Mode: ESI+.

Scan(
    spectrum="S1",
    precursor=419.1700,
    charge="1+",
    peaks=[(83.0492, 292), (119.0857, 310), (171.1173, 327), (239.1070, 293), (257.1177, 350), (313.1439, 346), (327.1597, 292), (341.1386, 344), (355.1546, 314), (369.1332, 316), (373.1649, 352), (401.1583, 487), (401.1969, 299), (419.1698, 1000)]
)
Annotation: Composition C22H27O8+; not identified further. Confidence 0.99. tR 8.5 min.

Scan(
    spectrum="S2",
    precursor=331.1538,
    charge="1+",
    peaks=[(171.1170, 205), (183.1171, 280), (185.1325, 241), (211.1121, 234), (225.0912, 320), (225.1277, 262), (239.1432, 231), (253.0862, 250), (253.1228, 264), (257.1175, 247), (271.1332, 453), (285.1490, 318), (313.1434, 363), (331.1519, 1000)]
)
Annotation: Composition C19H23O5+; not identified further. Confidence 1.00. tR 8.4 min.

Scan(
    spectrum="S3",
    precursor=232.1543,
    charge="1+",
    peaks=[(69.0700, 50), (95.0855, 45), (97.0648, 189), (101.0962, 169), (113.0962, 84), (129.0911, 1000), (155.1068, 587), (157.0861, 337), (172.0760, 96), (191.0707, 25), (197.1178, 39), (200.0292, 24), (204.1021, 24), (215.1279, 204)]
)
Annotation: Composition C11H22NO4+; not identified further. Confidence 1.00. tR 8.5 min.

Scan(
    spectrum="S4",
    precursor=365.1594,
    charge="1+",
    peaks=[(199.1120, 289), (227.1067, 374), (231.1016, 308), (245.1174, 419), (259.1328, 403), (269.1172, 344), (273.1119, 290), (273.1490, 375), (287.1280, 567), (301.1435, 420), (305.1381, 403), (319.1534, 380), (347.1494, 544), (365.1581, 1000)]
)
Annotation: Likely formula C19H24O7 ([M+H]+, ion C19H25O7+). Confidence 0.94. tR 8.5 min.

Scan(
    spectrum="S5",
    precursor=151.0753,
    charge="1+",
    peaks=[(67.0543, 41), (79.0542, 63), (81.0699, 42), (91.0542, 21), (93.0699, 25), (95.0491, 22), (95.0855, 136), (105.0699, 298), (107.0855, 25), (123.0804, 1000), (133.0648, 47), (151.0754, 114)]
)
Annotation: Composition C9H11O2+; not identified further. Confidence 1.00. tR 8.4 min.

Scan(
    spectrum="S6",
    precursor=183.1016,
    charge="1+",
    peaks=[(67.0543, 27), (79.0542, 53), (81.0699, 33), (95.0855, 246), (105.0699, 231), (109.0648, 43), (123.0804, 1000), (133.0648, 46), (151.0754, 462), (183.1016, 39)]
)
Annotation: Composition C10H15O3+; not identified further. Confidence 1.00. tR 8.4 min.

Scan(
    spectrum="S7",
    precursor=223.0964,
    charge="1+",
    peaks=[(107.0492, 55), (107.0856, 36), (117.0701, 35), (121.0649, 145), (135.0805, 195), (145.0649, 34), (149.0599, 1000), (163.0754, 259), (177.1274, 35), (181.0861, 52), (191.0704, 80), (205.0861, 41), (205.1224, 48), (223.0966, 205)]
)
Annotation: Composition C12H15O4+; not identified further. Confidence 1.00. tR 8.5 min.

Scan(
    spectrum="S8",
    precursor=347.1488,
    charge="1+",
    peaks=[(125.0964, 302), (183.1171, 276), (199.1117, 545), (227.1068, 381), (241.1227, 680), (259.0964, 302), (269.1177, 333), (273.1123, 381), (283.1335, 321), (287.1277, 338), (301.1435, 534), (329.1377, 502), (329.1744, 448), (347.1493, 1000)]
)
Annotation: Composition C19H23O6+; not identified further. Possibly formed in the source. Confidence 1.00. tR 8.5 min.

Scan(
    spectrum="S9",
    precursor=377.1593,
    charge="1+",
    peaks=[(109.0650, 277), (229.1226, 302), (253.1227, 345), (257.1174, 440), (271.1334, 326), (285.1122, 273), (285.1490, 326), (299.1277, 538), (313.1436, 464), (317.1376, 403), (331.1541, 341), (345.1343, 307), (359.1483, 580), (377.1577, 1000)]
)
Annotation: Composition C20H25O7+; not identified further. Confidence 1.00. tR 8.4 min.

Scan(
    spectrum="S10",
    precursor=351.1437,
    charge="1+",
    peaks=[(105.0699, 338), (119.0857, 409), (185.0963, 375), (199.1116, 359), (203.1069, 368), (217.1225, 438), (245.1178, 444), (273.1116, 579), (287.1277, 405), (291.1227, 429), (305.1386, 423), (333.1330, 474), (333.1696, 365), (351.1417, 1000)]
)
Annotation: Unassigned. tR 8.4 min.

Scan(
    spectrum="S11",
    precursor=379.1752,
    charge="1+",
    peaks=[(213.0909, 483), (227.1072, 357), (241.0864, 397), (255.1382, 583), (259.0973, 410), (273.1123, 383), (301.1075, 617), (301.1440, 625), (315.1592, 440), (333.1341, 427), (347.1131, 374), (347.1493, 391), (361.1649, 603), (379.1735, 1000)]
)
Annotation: Likely formula C20H26O7 ([M+H]+, ion C20H27O7+). Confidence 0.91. tR 8.5 min.

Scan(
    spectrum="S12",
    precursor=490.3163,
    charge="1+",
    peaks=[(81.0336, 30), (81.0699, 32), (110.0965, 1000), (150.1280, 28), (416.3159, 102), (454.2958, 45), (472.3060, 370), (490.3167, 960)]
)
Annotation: Composition C28H44NO6+; not identified further. Confidence 1.00. tR 8.5 min.

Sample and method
Listed for the study as a whole: Synechococcus, environmental samples
Mass spectrometer: Q Exactive
Study design: Interlaboratory comparison of LC-MS/MS profiling of marine dissolved organic matter and algal extracts. Samples from one lab were run in positive mode with replicate injections.
Preparation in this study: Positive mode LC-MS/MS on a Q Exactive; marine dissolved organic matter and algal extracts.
Method: positive mode MS/MS, Q Exactive
Study: DOM Interlab-LCMS 2021 - lab22
